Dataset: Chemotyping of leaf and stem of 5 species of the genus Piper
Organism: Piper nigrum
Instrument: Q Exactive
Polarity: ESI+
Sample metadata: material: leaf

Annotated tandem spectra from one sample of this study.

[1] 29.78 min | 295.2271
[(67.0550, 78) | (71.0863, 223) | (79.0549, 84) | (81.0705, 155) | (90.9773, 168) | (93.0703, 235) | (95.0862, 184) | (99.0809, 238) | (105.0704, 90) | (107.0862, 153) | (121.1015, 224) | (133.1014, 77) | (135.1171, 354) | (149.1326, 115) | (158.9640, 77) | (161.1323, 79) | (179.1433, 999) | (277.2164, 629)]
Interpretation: C18H31O3+; most likely C18H30O3 as [M+H]+. No structure assigned.
Fragment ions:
- 277.2164 = C18H29O2+ loss of H2O
- 179.1433 = C12H19O+
- 161.1323 = C12H17+
- 149.1326 = C11H17+
- 135.1171 = C10H15+
- 133.1014 = C10H13+
- 121.1015 = C9H13+
- 107.0862 = C8H11+
- 105.0704 = C8H9+
- 99.0809 = C6H11O+
- 95.0862 = C7H11+
- 93.0703 = C7H9+
- 81.0705 = C6H9+
- 79.0549 = C6H7+
- 71.0863 = C5H11+
- 67.0550 = C5H7+

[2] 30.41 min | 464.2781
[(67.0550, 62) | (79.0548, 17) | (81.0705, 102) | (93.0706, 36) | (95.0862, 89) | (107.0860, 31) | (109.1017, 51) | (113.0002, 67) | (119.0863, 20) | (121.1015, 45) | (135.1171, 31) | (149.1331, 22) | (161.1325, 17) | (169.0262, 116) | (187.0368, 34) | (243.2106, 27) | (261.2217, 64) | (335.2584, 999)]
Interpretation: Composition C22H43NO7P+; not identified further.
Fragment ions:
- 335.2584 = C21H35O3+
- 261.2217 = C18H29O+
- 169.0262 = C4H10O5P+
- 121.1015 = C9H13+
- 113.0002 = CH6O4P+
- 109.1017 = C8H13+
- 95.0862 = C7H11+
- 81.0705 = C6H9+
- 67.0550 = C5H7+

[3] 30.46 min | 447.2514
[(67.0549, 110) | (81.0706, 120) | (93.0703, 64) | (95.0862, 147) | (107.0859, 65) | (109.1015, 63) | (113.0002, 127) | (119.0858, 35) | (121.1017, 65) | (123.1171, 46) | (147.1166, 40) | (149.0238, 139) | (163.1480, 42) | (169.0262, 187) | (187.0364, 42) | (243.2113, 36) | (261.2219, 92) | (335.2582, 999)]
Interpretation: C22H40O7P+; most likely C22H39O7P as [M+H]+. No structure assigned. Likely class: Glycerophospholipids.
Structure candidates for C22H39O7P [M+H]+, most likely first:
- CCC=CCC=CCC=CCCCCCCCC(=O)OCC(O)COP(=O)(O)OC (in silico): 0.14
- CCC=CCC=CCC=CCCCCCCCC(=O)OC(CO)COP(=O)(O)OC (in silico): 0.04
- something else: 0.82
Fragment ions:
- 335.2582 = C21H35O3+
- 261.2219 = C18H29O+
- 187.0364 = C4H12O6P+
- 169.0262 = C4H10O5P+
- 163.1480 = C12H19+
- 149.0238 = C8H5O3+
- 147.1166 = C11H15+
- 123.1171 = C9H15+
- 121.1017 = C9H13+
- 113.0002 = CH6O4P+
- 109.1015 = C8H13+
- 107.0859 = C8H11+
- 95.0862 = C7H11+
- 93.0703 = C7H9+
- 81.0706 = C6H9+
- 67.0549 = C5H7+

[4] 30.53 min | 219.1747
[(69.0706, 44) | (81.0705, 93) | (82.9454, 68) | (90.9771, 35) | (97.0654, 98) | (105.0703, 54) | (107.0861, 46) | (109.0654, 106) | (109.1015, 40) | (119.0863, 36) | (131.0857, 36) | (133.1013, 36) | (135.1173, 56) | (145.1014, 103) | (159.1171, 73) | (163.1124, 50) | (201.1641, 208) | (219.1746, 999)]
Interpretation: Composition C15H23O+; not identified further.
Fragment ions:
- 219.1746 = C15H23O+ (precursor)
- 201.1641 = C15H21+ loss of H2O
- 163.1124 = C11H15O+ loss of C4H8
- 159.1171 = C12H15+ loss of C3H8O
- 145.1014 = C11H13+ loss of C4H10O
- 135.1173 = C10H15+ loss of C5H8O
- 133.1013 = C10H13+ loss of C5H10O
- 131.0857 = C10H11+ loss of C5H12O
- 119.0863 = C9H11+
- 109.1015 = C8H13+
- 109.0654 = C7H9O+
- 107.0861 = C8H11+
- 105.0703 = C8H9+
- 97.0654 = C6H9O+
- 81.0705 = C6H9+
- 69.0706 = C5H9+

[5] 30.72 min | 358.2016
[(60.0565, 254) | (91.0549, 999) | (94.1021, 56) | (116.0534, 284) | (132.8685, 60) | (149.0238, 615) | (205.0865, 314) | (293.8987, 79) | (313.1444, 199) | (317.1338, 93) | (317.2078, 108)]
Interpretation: C21H28NO4+; most likely C21H24O4 as [M+NH4]+. No structure assigned. Likely class: Benzene and substituted derivatives.
Structure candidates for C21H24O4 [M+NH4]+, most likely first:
- 1-O-butyl 2-O-(1-phenylpropyl) benzene-1,2-dicarboxylate, CCCCOC(=O)c1ccccc1C(=O)OC(CC)c1ccccc1: 0.11
- 1-O-butyl 2-O-(3-phenylpropyl) benzene-1,2-dicarboxylate, CCCCOC(=O)c1ccccc1C(=O)OCCCc1ccccc1: 0.06
- 1-O-butyl 3-O-(3-phenylpropyl) benzene-1,3-dicarboxylate, CCCCOC(=O)c1cccc(C(=O)OCCCc2ccccc2)c1: 0.03
- something else: 0.80
Fragment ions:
- 313.1444 = C19H21O4+ loss of C2H7N
- 205.0865 = C12H13O3+
- 149.0238 = C8H5O3+
- 91.0549 = C7H7+

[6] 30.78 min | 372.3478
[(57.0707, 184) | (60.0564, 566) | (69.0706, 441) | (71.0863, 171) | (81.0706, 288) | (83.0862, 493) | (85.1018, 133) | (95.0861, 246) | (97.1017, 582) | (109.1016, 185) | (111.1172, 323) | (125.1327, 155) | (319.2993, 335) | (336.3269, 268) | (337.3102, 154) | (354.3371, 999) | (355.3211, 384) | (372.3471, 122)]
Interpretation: Composition C22H46NO3+; not identified further.
Fragment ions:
- 372.3471 = C22H46NO3+ (precursor)
- 355.3211 = C22H43O3+ loss of NH3
- 354.3371 = C22H44NO2+ loss of H2O
- 337.3102 = C22H41O2+ loss of H2O + NH3
- 336.3269 = C22H42NO+ loss of 2 H2O
- 319.2993 = C22H39O+ loss of 2 H2O + NH3
- 125.1327 = C9H17+
- 111.1172 = C8H15+
- 109.1016 = C8H13+
- 97.1017 = C7H13+
- 95.0861 = C7H11+
- 85.1018 = C6H13+
- 83.0862 = C6H11+
- 81.0706 = C6H9+
- 71.0863 = C5H11+
- 69.0706 = C5H9+
- 57.0707 = C4H9+

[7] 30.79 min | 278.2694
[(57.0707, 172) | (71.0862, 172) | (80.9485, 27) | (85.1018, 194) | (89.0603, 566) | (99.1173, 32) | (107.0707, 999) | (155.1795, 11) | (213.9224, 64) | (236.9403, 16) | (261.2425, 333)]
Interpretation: C15H36NO3+; most likely C15H32O3 as [M+NH4]+. No structure assigned.
Structure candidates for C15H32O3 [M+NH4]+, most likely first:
- 2-(2-undecoxyethoxy)ethanol, CCCCCCCCCCCOCCOCCO: 0.40
- 2-[2-(9-methyldecoxy)ethoxy]ethanol, CC(C)CCCCCCCCOCCOCCO: 0.05
- something else: 0.55
Fragment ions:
- 261.2425 = C15H33O3+ loss of NH3
- 107.0707 = C4H11O3+
- 85.1018 = C6H13+
- 71.0862 = C5H11+
- 57.0707 = C4H9+

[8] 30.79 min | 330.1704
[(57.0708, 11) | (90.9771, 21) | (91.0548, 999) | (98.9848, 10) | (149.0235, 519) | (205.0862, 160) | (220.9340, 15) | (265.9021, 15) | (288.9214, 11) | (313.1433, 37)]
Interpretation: Composition C19H24NO4+; not identified further. Likely class: Benzene and substituted derivatives.
Fragment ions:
- 205.0862 = C12H13O3+
- 149.0235 = C8H5O3+
- 91.0548 = C7H7+

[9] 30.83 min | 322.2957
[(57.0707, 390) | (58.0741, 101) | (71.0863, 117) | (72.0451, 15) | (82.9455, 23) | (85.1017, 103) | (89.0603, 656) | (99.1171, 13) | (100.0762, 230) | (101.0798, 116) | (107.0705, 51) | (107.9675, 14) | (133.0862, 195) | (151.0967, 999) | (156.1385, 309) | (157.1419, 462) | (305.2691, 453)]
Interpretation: Composition C17H40NO4+; not identified further. Likely class: Organooxygen compounds.
Fragment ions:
- 305.2691 = C17H37O4+ loss of NH3
- 156.1385 = C9H18NO+
- 151.0967 = C6H15O4+
- 107.0705 = C4H11O3+
- 85.1017 = C6H13+
- 71.0863 = C5H11+
- 57.0707 = C4H9+

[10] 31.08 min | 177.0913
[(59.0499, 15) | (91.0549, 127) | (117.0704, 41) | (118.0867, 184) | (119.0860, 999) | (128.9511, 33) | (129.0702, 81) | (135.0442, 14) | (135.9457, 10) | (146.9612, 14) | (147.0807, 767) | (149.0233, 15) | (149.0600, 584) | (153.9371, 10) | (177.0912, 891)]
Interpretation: Composition C11H13O2+; not identified further. Likely class: Benzodioxoles.
Fragment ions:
- 177.0912 = C11H13O2+ (precursor)
- 149.0600 = C9H9O2+ loss of C2H4
- 147.0807 = C10H11O+ loss of CH2O
- 129.0702 = C10H9+ loss of CH4O2
- 119.0860 = C9H11+ loss of C2H2O2
- 117.0704 = C9H9+ loss of C2H4O2
- 91.0549 = C7H7+ loss of C4H6O2

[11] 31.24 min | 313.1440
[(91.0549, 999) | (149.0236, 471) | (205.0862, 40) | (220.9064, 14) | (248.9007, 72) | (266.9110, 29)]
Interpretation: Benzyl butyl phthalate, CCCCOC(=O)c1ccccc1C(=O)OCc1ccccc1 or a close isomer (C19H20O4, [M+H]+).
Structure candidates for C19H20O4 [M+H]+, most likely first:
- Benzyl butyl phthalate, CCCCOC(=O)c1ccccc1C(=O)OCc1ccccc1: 0.45
- something else: 0.55
Fragment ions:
- 149.0236 = C8H5O3+
- 91.0549 = C7H7+

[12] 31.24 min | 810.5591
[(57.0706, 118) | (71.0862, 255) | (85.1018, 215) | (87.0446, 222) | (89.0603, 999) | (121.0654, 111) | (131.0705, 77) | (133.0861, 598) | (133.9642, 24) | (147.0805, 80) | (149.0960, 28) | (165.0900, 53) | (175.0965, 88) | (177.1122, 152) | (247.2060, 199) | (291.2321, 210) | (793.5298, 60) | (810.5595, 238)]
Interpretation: C41H80NO14+; most likely C41H76O14 as [M+NH4]+. No structure assigned. Likely class: Phenol ethers.
Structure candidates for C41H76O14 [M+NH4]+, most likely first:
- CCCCCCCCCc1ccc(OCCOCCOCCOCCOCCOCCOCCOCCOCCOCCOCCOCCOCCO)cc1: 0.46
- CCCCCCC(C)(C)c1ccc(OCCOCCOCCOCCOCCOCCOCCOCCOCCOCCOCCOCCOCCO)cc1: 0.07
- CCC(C)CCC(CC)c1ccc(OCCOCCOCCOCCOCCOCCOCCOCCOCCOCCOCCOCCOCCO)cc1: 0.05
- CCCCCC(C)(CC)c1ccc(OCCOCCOCCOCCOCCOCCOCCOCCOCCOCCOCCOCCOCCO)cc1: 0.04
- something else: 0.38
Fragment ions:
- 810.5595 = C41H80NO14+ (precursor)
- 291.2321 = C19H31O2+
- 247.2060 = C17H27O+
- 177.1122 = C8H17O4+
- 175.0965 = C8H15O4+
- 147.0805 = C10H11O+
- 133.0861 = C6H13O3+
- 131.0705 = C6H11O3+
- 121.0654 = C8H9O+
- 89.0603 = C4H9O2+
- 87.0446 = C4H7O2+
- 85.1018 = C6H13+
- 71.0862 = C5H11+
- 57.0706 = C4H9+

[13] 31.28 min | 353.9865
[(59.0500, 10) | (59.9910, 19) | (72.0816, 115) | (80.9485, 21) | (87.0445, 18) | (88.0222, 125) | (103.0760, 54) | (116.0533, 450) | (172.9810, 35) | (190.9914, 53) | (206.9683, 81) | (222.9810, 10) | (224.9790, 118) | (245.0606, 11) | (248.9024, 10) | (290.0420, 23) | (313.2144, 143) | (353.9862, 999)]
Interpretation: Not annotated.

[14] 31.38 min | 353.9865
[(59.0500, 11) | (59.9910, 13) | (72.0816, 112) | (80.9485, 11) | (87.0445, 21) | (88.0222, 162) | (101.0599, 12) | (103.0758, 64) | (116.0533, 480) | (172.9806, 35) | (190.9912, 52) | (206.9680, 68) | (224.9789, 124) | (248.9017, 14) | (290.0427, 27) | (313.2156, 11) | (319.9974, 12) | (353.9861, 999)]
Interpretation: Not annotated.

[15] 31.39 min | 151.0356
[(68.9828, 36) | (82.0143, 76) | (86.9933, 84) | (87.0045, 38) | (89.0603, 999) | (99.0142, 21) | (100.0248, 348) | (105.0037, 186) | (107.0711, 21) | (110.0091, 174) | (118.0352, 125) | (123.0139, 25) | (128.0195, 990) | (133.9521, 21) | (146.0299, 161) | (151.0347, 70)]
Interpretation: Not annotated.

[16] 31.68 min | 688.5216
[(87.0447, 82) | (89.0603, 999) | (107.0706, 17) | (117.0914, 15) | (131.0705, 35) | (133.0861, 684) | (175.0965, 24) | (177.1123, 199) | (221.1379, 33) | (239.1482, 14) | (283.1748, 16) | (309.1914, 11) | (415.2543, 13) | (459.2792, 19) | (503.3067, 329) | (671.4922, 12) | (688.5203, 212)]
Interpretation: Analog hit: Polidocanol | CCCCCCCCCCCCOCCOCCOCCOCCOCCOCCOCCOCCOCCO | [M+NH4]+ | delta +88.0524 | +C4H8O2. So [M+NH4]+ of C34H70O12. The link is tentative.
Fragment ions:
- 688.5203 = C34H74NO12+ (precursor)
- 503.3067 = C22H47O12+
- 415.2543 = C18H39O10+
- 309.1914 = C14H29O7+
- 283.1748 = C12H27O7+
- 221.1379 = C10H21O5+
- 177.1123 = C8H17O4+
- 175.0965 = C8H15O4+
- 133.0861 = C6H13O3+
- 131.0705 = C6H11O3+
- 117.0914 = C6H13O2+
- 107.0706 = C4H11O3+
- 89.0603 = C4H9O2+
- 87.0447 = C4H7O2+

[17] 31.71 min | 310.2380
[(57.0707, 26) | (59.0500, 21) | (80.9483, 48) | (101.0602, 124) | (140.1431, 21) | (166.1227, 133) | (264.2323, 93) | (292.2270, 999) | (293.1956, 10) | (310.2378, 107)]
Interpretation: C18H32NO3+; most likely C18H31NO3 as [M+H]+. No structure assigned.
Fragment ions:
- 310.2378 = C18H32NO3+ (precursor)
- 292.2270 = C18H30NO2+ loss of H2O
- 264.2323 = C17H30NO+ loss of CH2O2
- 166.1227 = C10H16NO+
- 101.0602 = C5H9O2+

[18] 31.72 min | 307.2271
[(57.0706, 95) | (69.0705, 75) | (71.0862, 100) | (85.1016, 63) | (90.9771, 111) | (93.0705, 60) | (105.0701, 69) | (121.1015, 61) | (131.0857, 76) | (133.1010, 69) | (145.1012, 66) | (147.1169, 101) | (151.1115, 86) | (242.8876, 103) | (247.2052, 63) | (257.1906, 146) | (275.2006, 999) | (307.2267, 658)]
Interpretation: Composition C19H31O3+; not identified further.
Structure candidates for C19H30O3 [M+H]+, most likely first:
- CCC=CCC1=C(CCCCCCCC(=O)OC)CCC1=O (in silico): 0.07
- CCCC=CC1=C(CCCCCCCC(=O)OC)C(=O)CC1: 0.04
- something else: 0.89
Fragment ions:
- 307.2267 = C19H31O3+ (precursor)
- 275.2006 = C18H27O2+ loss of CH4O
- 257.1906 = C18H25O+ loss of CH6O2
- 247.2052 = C17H27O+ loss of C2H4O2
- 151.1115 = C10H15O+
- 147.1169 = C11H15+
- 145.1012 = C11H13+
- 133.1010 = C10H13+
- 131.0857 = C10H11+
- 121.1015 = C9H13+
- 105.0701 = C8H9+
- 93.0705 = C7H9+
- 85.1016 = C6H13+
- 71.0862 = C5H11+
- 69.0705 = C5H9+
- 57.0706 = C4H9+

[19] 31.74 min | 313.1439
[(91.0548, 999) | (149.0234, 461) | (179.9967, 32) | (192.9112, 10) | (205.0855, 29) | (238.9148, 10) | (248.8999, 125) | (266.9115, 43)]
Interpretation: Benzyl butyl phthalate, CCCCOC(=O)c1ccccc1C(=O)OCc1ccccc1 or a close isomer (C19H20O4, [M+H]+). Likely class: Benzene and substituted derivatives.
Structure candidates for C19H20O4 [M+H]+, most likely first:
- Benzyl butyl phthalate, CCCCOC(=O)c1ccccc1C(=O)OCc1ccccc1: 0.45
- something else: 0.55
Fragment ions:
- 149.0234 = C8H5O3+
- 91.0548 = C7H7+

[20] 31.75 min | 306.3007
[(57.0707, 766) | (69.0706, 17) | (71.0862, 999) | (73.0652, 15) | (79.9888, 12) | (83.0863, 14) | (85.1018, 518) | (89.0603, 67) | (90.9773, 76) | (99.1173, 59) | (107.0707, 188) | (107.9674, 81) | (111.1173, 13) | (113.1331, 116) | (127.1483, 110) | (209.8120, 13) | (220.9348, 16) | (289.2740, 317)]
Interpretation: C17H40NO3+; most likely C17H36O3 as [M+NH4]+. No structure assigned.
Structure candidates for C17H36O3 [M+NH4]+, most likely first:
- 2-(2-tridecoxyethoxy)ethanol, CCCCCCCCCCCCCOCCOCCO: 0.16
- something else: 0.84
Fragment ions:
- 289.2740 = C17H37O3+ loss of NH3
- 127.1483 = C9H19+
- 113.1331 = C8H17+
- 107.0707 = C4H11O3+
- 99.1173 = C7H15+
- 85.1018 = C6H13+
- 71.0862 = C5H11+
- 57.0707 = C4H9+

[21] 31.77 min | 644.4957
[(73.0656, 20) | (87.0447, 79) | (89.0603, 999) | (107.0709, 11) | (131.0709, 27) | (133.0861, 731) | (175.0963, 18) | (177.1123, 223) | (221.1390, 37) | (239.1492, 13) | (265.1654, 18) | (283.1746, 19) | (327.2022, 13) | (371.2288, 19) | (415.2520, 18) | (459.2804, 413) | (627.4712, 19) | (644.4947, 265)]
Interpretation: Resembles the [M+NH4]+ spectrum of Polidocanol (CCCCCCCCCCCCOCCOCCOCCOCCOCCOCCOCCOCCOCCO, m/z 600.4681); the precursor differs by +C2H4O. Formula C32H66O11, [M+NH4]+. The formula is firmer than the structure.
Fragment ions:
- 644.4947 = C32H70NO11+ (precursor)
- 459.2804 = C20H43O11+
- 371.2288 = C16H35O9+
- 327.2022 = C14H31O8+
- 265.1654 = C12H25O6+
- 239.1492 = C10H23O6+
- 221.1390 = C10H21O5+
- 177.1123 = C8H17O4+
- 175.0963 = C8H15O4+
- 133.0861 = C6H13O3+
- 131.0709 = C6H11O3+
- 107.0709 = C4H11O3+
- 89.0603 = C4H9O2+
- 87.0447 = C4H7O2+
- 73.0656 = C4H9O+

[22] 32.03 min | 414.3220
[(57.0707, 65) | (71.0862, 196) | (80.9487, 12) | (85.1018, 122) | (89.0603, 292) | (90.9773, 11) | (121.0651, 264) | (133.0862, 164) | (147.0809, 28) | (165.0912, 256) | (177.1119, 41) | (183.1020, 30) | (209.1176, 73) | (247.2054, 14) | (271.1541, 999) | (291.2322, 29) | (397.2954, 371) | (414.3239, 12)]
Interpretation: Composition C23H44NO5+; not identified further.
Fragment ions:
- 414.3239 = C23H44NO5+ (precursor)
- 397.2954 = C23H41O5+ loss of NH3
- 271.1541 = C14H23O5+
- 209.1176 = C12H17O3+
- 165.0912 = C10H13O2+
- 121.0651 = C8H9O+
- 85.1018 = C6H13+
- 71.0862 = C5H11+
- 57.0707 = C4H9+

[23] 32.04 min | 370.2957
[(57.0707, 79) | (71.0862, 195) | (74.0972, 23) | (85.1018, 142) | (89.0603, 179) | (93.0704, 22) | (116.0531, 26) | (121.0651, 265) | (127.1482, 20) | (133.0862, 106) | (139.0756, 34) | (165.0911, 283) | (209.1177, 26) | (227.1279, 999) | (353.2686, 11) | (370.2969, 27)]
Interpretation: C21H40NO4+; most likely C21H36O4 as [M+NH4]+. No structure assigned.
Structure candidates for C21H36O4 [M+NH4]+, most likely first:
- CCCCCCC(C)(C)c1ccc(OCCOCCOCCO)cc1: 0.29
- something else: 0.71
Fragment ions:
- 370.2969 = C21H40NO4+ (precursor)
- 227.1279 = C12H19O4+
- 165.0911 = C10H13O2+
- 121.0651 = C8H9O+
- 85.1018 = C6H13+
- 71.0862 = C5H11+
- 57.0707 = C4H9+

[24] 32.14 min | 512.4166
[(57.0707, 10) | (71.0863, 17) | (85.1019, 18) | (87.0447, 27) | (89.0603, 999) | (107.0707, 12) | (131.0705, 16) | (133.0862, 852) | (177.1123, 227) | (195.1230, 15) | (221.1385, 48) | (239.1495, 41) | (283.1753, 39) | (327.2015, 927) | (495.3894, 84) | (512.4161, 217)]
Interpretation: C26H58NO8+; most likely C26H54O8 as [M+NH4]+. No structure assigned. Likely class: Organooxygen compounds.
Structure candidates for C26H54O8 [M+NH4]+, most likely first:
- Dodecylheptaglycol, CCCCCCCCCCCCOCCOCCOCCOCCOCCOCCOCCO: 0.30
- CCCCCCCCCCC(C)OCCOCCOCCOCCOCCOCCOCCO (in silico): 0.05
- something else: 0.65
Fragment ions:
- 512.4161 = C26H58NO8+ (precursor)
- 495.3894 = C26H55O8+ loss of NH3
- 327.2015 = C14H31O8+
- 239.1495 = C10H23O6+
- 221.1385 = C10H21O5+
- 177.1123 = C8H17O4+
- 133.0862 = C6H13O3+
- 89.0603 = C4H9O2+

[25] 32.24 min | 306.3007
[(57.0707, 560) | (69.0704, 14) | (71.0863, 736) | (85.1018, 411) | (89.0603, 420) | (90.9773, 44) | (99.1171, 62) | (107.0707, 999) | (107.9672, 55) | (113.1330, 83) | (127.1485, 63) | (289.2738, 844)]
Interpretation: C17H40NO3+; most likely C17H36O3 as [M+NH4]+. No structure assigned. Likely class: Organooxygen compounds.
Structure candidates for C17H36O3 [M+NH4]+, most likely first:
- 2-(2-tridecoxyethoxy)ethanol, CCCCCCCCCCCCCOCCOCCO: 0.16
- something else: 0.84
Fragment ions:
- 289.2738 = C17H37O3+ loss of NH3
- 127.1485 = C9H19+
- 113.1330 = C8H17+
- 107.0707 = C4H11O3+
- 99.1171 = C7H15+
- 85.1018 = C6H13+
- 71.0863 = C5H11+
- 57.0707 = C4H9+

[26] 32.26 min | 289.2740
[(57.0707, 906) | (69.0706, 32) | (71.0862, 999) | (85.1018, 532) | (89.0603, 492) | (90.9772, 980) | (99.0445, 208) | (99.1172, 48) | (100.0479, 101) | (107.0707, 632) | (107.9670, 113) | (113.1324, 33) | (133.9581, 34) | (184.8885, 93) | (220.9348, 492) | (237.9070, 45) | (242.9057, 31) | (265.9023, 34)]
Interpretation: C17H37O3+; most likely C17H36O3 as [M+H]+. No structure assigned. Likely class: Organooxygen compounds.
Structure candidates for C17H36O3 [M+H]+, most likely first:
- 2-(2-tridecoxyethoxy)ethanol, CCCCCCCCCCCCCOCCOCCO: 0.30
- 2-[2-(11-methyldodecoxy)ethoxy]ethanol, CC(C)CCCCCCCCCCOCCOCCO: 0.04
- something else: 0.66
Fragment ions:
- 107.0707 = C4H11O3+
- 99.1172 = C7H15+
- 85.1018 = C6H13+
- 71.0862 = C5H11+
- 57.0707 = C4H9+

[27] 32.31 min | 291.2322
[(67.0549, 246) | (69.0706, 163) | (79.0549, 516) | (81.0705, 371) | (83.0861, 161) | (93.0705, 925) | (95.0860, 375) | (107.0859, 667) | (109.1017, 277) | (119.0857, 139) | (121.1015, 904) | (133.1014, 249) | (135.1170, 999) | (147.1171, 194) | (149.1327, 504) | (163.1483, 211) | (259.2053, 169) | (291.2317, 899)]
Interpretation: Composition C19H31O2+; not identified further. Likely class: Fatty Acyls.
Fragment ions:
- 291.2317 = C19H31O2+ (precursor)
- 259.2053 = C18H27O+ loss of CH4O
- 163.1483 = C12H19+
- 149.1327 = C11H17+
- 147.1171 = C11H15+
- 135.1170 = C10H15+
- 133.1014 = C10H13+
- 121.1015 = C9H13+
- 119.0857 = C9H11+
- 109.1017 = C8H13+
- 107.0859 = C8H11+
- 95.0860 = C7H11+
- 93.0705 = C7H9+
- 83.0861 = C6H11+
- 81.0705 = C6H9+
- 79.0549 = C6H7+
- 69.0706 = C5H9+
- 67.0549 = C5H7+

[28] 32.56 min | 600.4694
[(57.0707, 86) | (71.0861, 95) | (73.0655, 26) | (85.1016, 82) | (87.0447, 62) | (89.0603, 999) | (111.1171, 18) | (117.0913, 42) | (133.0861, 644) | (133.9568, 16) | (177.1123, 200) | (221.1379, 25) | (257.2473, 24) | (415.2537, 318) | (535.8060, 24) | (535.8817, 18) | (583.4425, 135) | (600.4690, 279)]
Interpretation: Putatively Polidocanol (C30H62O10, [M+NH4]+): CCCCCCCCCCCCOCCOCCOCCOCCOCCOCCOCCOCCOCCO Branching and double-bond position are not determined by this spectrum. Compound class: Organic oxygen compounds > Organooxygen compounds.
Fragment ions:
- 600.4690 = C30H66NO10+ (precursor)
- 583.4425 = C30H63O10+ loss of NH3
- 257.2473 = C16H33O2+
- 177.1123 = C8H17O4+
- 133.0861 = C6H13O3+
- 117.0913 = C6H13O2+
- 89.0603 = C4H9O2+
- 85.1016 = C6H13+
- 73.0655 = C4H9O+
- 71.0861 = C5H11+
- 57.0707 = C4H9+

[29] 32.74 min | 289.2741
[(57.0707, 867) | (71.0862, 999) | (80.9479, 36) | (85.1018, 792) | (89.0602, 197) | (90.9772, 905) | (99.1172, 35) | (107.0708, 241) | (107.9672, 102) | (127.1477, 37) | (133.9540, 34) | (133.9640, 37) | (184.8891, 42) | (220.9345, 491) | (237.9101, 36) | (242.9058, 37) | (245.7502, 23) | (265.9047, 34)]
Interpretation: C17H37O3+; most likely C17H36O3 as [M+H]+. No structure assigned.
Structure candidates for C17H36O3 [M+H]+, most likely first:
- 2-(2-tridecoxyethoxy)ethanol, CCCCCCCCCCCCCOCCOCCO: 0.30
- 2-[2-(11-methyldodecoxy)ethoxy]ethanol, CC(C)CCCCCCCCCCOCCOCCO: 0.04
- something else: 0.66
Fragment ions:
- 107.0708 = C4H11O3+
- 85.1018 = C6H13+
- 71.0862 = C5H11+
- 57.0707 = C4H9+
